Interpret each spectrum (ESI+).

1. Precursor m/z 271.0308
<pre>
92.048 [12]
108.043 [15] C4H4N4+•
116.025 [5]
156.010 [100] C6H6NO2S+ (piece *S(=O)(=O)c1ccc(N)cc1)
157.013 [9]
271.030 [45] C9H11N4O2S2+ precursor
</pre>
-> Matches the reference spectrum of sulfamethizole. Formula C9H10N4O2S2, ion [M+H]+, structure Cc1nnc(NS(=O)(=O)c2ccc(N)cc2)s1. Compound class: Benzenoids > Benzene and substituted derivatives. Eluted at 149 s.

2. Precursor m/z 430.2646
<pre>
87.043 [100] C4H7O2+
88.047 [7]
89.058 [7]
103.036 [8]
103.072 [6]
118.033 [5]
177.112 [17]
219.125 [11] C13H17NO2+•
239.152 [5]
267.032 [5]
286.984 [5]
312.115 [6]
327.201 [5] C14H31O8+
328.784 [6]
339.854 [5]
358.708 [7]
362.695 [5]
413.236 [62] C18H37O10+
414.244 [11]
415.242 [5]
428.243 [11]
430.265 [28] C18H40NO10+ precursor
</pre>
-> C18H40NO10+; most likely C18H36O10 as [M+NH4]+. No structure assigned. Eluted at 174 s.
Possible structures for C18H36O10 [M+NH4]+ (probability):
- 20% CC(=O)OCCOCCOCCOCCOCCOCCOCCOCCO (in silico)
- 80% something else

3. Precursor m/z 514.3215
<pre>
89.058 [13]
125.094 [4]
133.084 [13]
177.110 [7]
188.101 [4]
197.116 [5] C11H17O3+
215.127 [100] C11H19O4+
216.130 [11]
221.137 [5] C10H21O5+
259.152 [14] C13H23O5+
303.180 [7]
479.284 [24] C23H43O10+
497.295 [23] C23H45O11+
498.297 [7]
514.322 [28] C23H48NO11+ precursor
</pre>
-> C23H48NO11+; most likely C23H44O11 as [M+NH4]+. No structure assigned. Eluted at 226 s.
Possible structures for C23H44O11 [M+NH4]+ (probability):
- 20% O=C(O)CCCCCCCC(=O)OCCOCCOCCOCCOCCOCCOCCO (in silico)
- 80% something else

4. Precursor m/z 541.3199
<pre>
87.042 [5]
89.058 [5]
133.083 [13]
177.112 [8]
215.126 [100] C11H19O4+
216.131 [11]
221.132 [4] C17H17+
259.154 [18] C13H23O5+
283.173 [5]
303.178 [11] C15H27O6+
435.255 [6]
436.258 [4]
437.239 [5] C20H37O10+
479.277 [6]
523.310 [13] C25H47O11+
524.319 [8]
541.321 [4] C25H49O12+ precursor
</pre>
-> C25H49O12+; most likely C25H48O12 as [M+H]+. No structure assigned. Eluted at 228 s.
Possible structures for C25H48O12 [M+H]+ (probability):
- 19% O=C(O)CCCCCCCC(=O)OCCOCCOCCOCCOCCOCCOCCOCCO (in silico)
- 81% something else

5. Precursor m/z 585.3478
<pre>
89.058 [10]
133.084 [15]
166.088 [4]
177.112 [4]
197.114 [6]
215.127 [100] C11H19O4+
216.128 [8]
217.132 [5]
259.155 [8] C13H23O5+
303.180 [10] C15H27O6+
347.205 [5] C17H31O7+
435.260 [6] C21H39O9+
479.295 [6]
567.339 [23] C27H51O12+
568.336 [6]
585.347 [9] C27H53O13+ precursor
</pre>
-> C27H53O13+; most likely C27H52O13 as [M+H]+. No structure assigned. Eluted at 231 s.
Possible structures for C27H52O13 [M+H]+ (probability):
- 17% O=C(O)CCCCCCCC(=O)OCCOCCOCCOCCOCCOCCOCCOCCOCCO (in silico)
- 4% O=C(CCCCCCCC(=O)OCCOCCOCCOCCOCCO)OCCOCCOCCOCCO (in silico)
- 79% something else

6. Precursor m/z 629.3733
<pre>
89.059 [13] C4H9O2+
133.083 [10]
155.097 [4]
177.112 [9]
185.108 [5]
215.127 [100] C11H19O4+
216.130 [12]
241.141 [4]
259.153 [9] C13H23O5+
303.177 [16]
347.206 [14] C17H31O7+
348.223 [6]
435.261 [5] C21H39O9+
611.361 [26] C29H55O13+
612.366 [14]
629.367 [19] C29H57O14+ precursor
</pre>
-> C29H57O14+; most likely C29H56O14 as [M+H]+. No structure assigned. Eluted at 235 s.
Possible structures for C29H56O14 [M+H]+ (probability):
- 20% O=C(O)CCCCCCCC(=O)OCCOCCOCCOCCOCCOCCOCCOCCOCCOCCO (in silico)
- 80% something else

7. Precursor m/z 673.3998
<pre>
89.059 [18] C4H9O2+
133.084 [13]
177.112 [10]
197.116 [6] C11H17O3+
215.127 [100] C11H19O4+
216.129 [11]
241.142 [9] C13H21O4+
259.150 [10]
303.178 [11] C15H27O6+
347.203 [7]
391.236 [7]
435.256 [6] C21H39O9+
655.395 [24]
656.394 [6]
673.402 [11] C31H61O15+ precursor
</pre>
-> C31H61O15+; most likely C31H60O15 as [M+H]+. No structure assigned. Eluted at 236 s.
Possible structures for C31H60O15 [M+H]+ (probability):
- 22% O=C(O)CCCCCCCC(=O)OCCOCCOCCOCCOCCOCCOCCOCCOCCOCCOCCO (in silico)
- 78% something else

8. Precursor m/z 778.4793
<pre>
89.058 [7]
133.084 [7]
177.111 [5]
197.116 [6] C11H17O3+
215.126 [52] C11H19O4+
216.131 [6]
217.134 [3]
241.142 [5] C13H21O4+
259.153 [10] C13H23O5+
260.153 [3]
303.181 [9] C15H27O6+
304.186 [2]
347.209 [6] C20H29NO4+•
679.430 [3]
743.443 [3] C35H67O16+
761.454 [6] C35H69O17+
762.468 [3]
778.482 [100] C35H72NO17+ precursor
</pre>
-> C35H72NO17+; most likely C35H68O17 as [M+NH4]+. No structure assigned. Eluted at 241 s.
Possible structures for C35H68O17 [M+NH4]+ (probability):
- 22% O=C(O)CCCCCCCC(=O)OCCOCCOCCOCCOCCOCCOCCOCCOCCOCCOCCOCCOCCO (in silico)
- 78% something else

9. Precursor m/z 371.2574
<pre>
121.060 [12]
127.101 [9]
129.070 [19] C10H9+
147.115 [22]
152.087 [10]
165.124 [10]
170.105 [18]
171.112 [10]
199.148 [22] C15H19+
213.169 [10]
229.091 [11]
229.156 [12]
241.944 [9]
245.147 [10]
267.213 [10]
271.169 [12] C18H23O2+
307.249 [10]
310.137 [9]
325.252 [100] C23H33O+
345.139 [9]
353.249 [11] C24H33O2+
371.256 [76] C24H35O3+ precursor
</pre>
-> Ion formula C24H35O3+; adduct and structure open. Eluted at 307 s.

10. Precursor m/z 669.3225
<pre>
89.059 [6]
137.094 [7]
146.051 [7]
178.111 [8] C5H16N5S+
209.193 [12]
237.143 [8]
244.131 [9]
271.220 [6] C15H31N2S+
323.266 [10]
343.129 [8] C19H15N6O+
357.145 [100] C20H17N6O+
358.025 [6]
358.150 [14]
359.149 [8]
367.108 [6]
375.148 [7]
409.161 [6]
571.354 [15]
572.322 [7]
632.298 [6]
666.302 [9]
667.275 [13]
</pre>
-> The ion is best explained as C35H42FN10OS+. Eluted at 315 s.

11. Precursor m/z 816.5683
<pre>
171.137 [100] C10H19O2+
172.140 [9]
816.571 [36] C40H82NO15+ precursor
</pre>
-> C40H82NO15+; most likely C40H78O15 as [M+NH4]+. No structure assigned. Eluted at 420 s.
Possible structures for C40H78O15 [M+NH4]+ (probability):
- 43% CCCCCCCC(=O)OCCOCCOCCOCCOCCOCCOCCOCCOCCOCCOCCOCCOC(=O)CCCCCCC
- 12% CCCCCCCCCC(=O)OCCOCCOCCOCCOCCOCCOCCOCCOCCOCCOCCOCCOC(=O)CCCCC
- 11% CCCCC(CC)C(=O)OCCOCCOCCOCCOCCOCCOCCOCCOCCOCCOCCOCCOC(=O)C(CC)CCCC
- 9% CCCCCCCC(=O)OCCOCCOCCOCCOCCOCCOCCOCCOCCOCCOCCOCCOC(=O)C(CC)CCCC
- 25% something else

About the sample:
Source: Homo sapiens
MS platform: maXis
Study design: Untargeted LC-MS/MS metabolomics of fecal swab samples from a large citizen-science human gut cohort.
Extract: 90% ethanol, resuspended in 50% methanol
Material: feces
Clinical group: unhealthy (not otherwise specified)
Data set: AmericanGut3K dataset
Keywords: Fecal
